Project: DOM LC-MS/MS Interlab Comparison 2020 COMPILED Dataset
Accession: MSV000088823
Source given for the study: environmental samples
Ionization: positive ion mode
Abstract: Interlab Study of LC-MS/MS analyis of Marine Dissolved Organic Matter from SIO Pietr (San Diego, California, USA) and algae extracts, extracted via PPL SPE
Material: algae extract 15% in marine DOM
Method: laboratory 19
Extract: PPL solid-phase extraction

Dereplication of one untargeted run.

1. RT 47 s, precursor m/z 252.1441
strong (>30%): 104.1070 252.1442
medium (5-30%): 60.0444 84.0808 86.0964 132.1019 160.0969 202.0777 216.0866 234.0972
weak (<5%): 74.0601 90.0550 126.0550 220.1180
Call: Tentative composition C10H22NO6+. Estimated probability 0.84.
Peak assignments: 60.0444 C2H6NO+ loss of C8H16O5; 74.0601 C3H8NO+ loss of C7H14O5; 84.0808 C5H10N+ loss of C5H12O6; 86.0964 C5H12N+ loss of C5H10O6; 90.0550 C3H8NO2+ loss of C7H14O4; 104.1070 C5H14NO+ loss of C5H8O5; 126.0550 C6H8NO2+ loss of C4H14O4; 132.1019 C6H14NO2+ loss of C4H8O4; 160.0969 C7H14NO3+ loss of C3H8O3; 220.1180 C9H18NO5+ loss of CH4O; 252.1442 precursor

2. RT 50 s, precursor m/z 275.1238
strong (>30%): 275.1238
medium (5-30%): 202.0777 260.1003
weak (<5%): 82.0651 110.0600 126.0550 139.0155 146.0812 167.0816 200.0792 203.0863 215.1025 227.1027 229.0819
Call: Ion C11H19N2O6+, likely [M+H]+ of C11H18N2O6; structure open. Estimated probability 0.91.
Peak assignments: 82.0651 C5H8N+ loss of C6H11NO6; 110.0600 C6H8NO+ loss of C5H11NO5; 126.0550 C6H8NO2+ loss of C5H11NO4; 146.0812 C6H12NO3+ loss of C5H7NO3; 167.0816 C8H11N2O2+ loss of C3H8O4; 200.0792 C8H12N2O4+•; 215.1025 C9H15N2O4+ loss of C2H4O2; 227.1027 C10H15N2O4+ loss of CH4O2; 229.0819 C9H13N2O5+ loss of C2H6O; 260.1003 C10H16N2O6+•; 275.1238 precursor
Structure candidates for C11H18N2O6 [M+H]+, most likely first: 0.07 Palythine-serine, COC1=C(NC(CO)C(=O)O)CC(O)(CO)CC1=N; 0.03 COC1=C(NCO)CC(O)(CO)CC1=NCC(=O)O (in silico); 0.90 other

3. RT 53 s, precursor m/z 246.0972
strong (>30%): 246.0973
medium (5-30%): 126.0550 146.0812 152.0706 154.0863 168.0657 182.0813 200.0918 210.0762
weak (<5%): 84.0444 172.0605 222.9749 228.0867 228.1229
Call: Ion C10H16NO6+, likely [M+H]+ of C10H15NO6; structure open. Estimated probability 0.88.
Peak assignments: 84.0444 C4H6NO+ loss of C6H10O5; 126.0550 C6H8NO2+ loss of C4H8O4; 146.0812 C6H12NO3+ loss of C4H4O3; 152.0706 C8H10NO2+ loss of C2H6O4; 154.0863 C8H12NO2+ loss of C2H4O4; 168.0657 C8H10NO3+ loss of C2H6O3; 172.0605 C7H10NO4+ loss of C3H6O2; 182.0813 C9H12NO3+ loss of CH2O2 + H2O; 200.0918 C9H14NO4+ loss of CH2O2; 210.0762 C10H12NO4+ loss of 2 H2O; 228.0867 C10H14NO5+ loss of H2O; 246.0973 precursor
Structure candidates for C10H15NO6 [M+H]+, most likely first: 0.27 Mycosporine glycine, COC1=C(NCC(=O)O)CC(O)(CO)CC1=O; 0.03 O=C(O)CCC(C(=O)O)N1CCCC1C(=O)O; 0.70 other
